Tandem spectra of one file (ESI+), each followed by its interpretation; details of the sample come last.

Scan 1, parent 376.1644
LOW [up to 5%]: 334.1199 [C19H16N3O3+ (loss of C3H6)]
MID [5 to 25%]: 227.1184 [C14H15N2O+],358.1558 [C22H20N3O2+ (loss of H2O)],288.1135 [C18H14N3O+ (loss of C4H8O2)],256.1163,331.1640,302.1042,348.1714 [C21H22N3O2+ (loss of CO)],242.9907,205.0169,171.0560 [C10H7N2O+],317.1120,238.1073,308.2954,317.1289 [C20H17N2O2+ (loss of C2H5NO)],120.0448 [C7H6NO+],214.0697,273.1033 [C18H13N2O+],181.1018 [C14H13+],210.0917 [C14H12NO+]
HIGH [25 to 60%]: 330.1609 [C21H20N3O+ (loss of CH2O2)],213.0663 [C12H9N2O2+],240.9935,316.1090 [C19H14N3O2+ (loss of C3H8O)],237.1027 [C15H13N2O+],301.0980 [C19H13N2O2+ (loss of C3H9NO)],376.1662 [precursor]
TOP [over 60%]: 255.1134 [C15H15N2O2+]
-> Likely formula C22H21N3O3 ([M+H]+, ion C22H22N3O3+). Elutes at 1241 s.

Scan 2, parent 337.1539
LOW [up to 5%]: 293.1292 [C18H17N2O2+ (loss of C2H4O)],261.1019 [C17H13N2O+ (loss of C3H8O2)],223.0508 [C13H7N2O2+],277.0974 [C17H13N2O2+ (loss of C3H8O)],257.1075 [C18H13N2+ (loss of C2H8O3)]
MID [5 to 25%]: 204.0687 [C14H8N2+•],250.0743 [C15H10N2O2+•],276.1219,208.0637 [C13H8N2O+•],247.1235 [C17H15N2+ (loss of C3H6O3)],226.0742 [C13H10N2O2+•],248.1307 [C17H16N2+•],263.0823 [C16H11N2O2+ (loss of C4H10O)],319.1451 [C20H19N2O2+ (loss of H2O)],301.1341 [C20H17N2O+ (loss of 2 H2O)],232.1001,251.0805,205.0754 [C14H9N2+],260.0948,180.0688,221.0717 [C14H9N2O+],249.1379 [C17H17N2+ (loss of C3H4O3)],234.0742,259.0872 [C17H11N2O+ (loss of C3H10O2)],206.0837
HIGH [25 to 60%]: 233.0701 [C15H9N2O+]
TOP [over 60%]: 232.0636 [C15H8N2O+•],275.1186 [C18H15N2O+ (loss of C2H6O2)]
-> Likely formula C20H20N2O3 ([M+H]+, ion C20H21N2O3+). Elutes at 1247 s.

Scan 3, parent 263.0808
LOW [up to 5%]: 228.1393,92.0493,235.0869,146.0599
MID [5 to 25%]: 145.0476,147.0273,214.1228,121.0478
TOP [over 60%]: 144.0447 [C9H6NO+],146.0238,263.0819 [precursor],120.0446 [C7H6NO+]
-> The ion is C16H11N2O2+. Elutes at 1241 s.

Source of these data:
Organism: Pseudomonas aurantiaca
Instrument: maXis
Preparation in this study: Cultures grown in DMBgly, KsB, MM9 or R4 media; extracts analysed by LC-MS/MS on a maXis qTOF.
Sample metadata: strain: PB-St2
Title: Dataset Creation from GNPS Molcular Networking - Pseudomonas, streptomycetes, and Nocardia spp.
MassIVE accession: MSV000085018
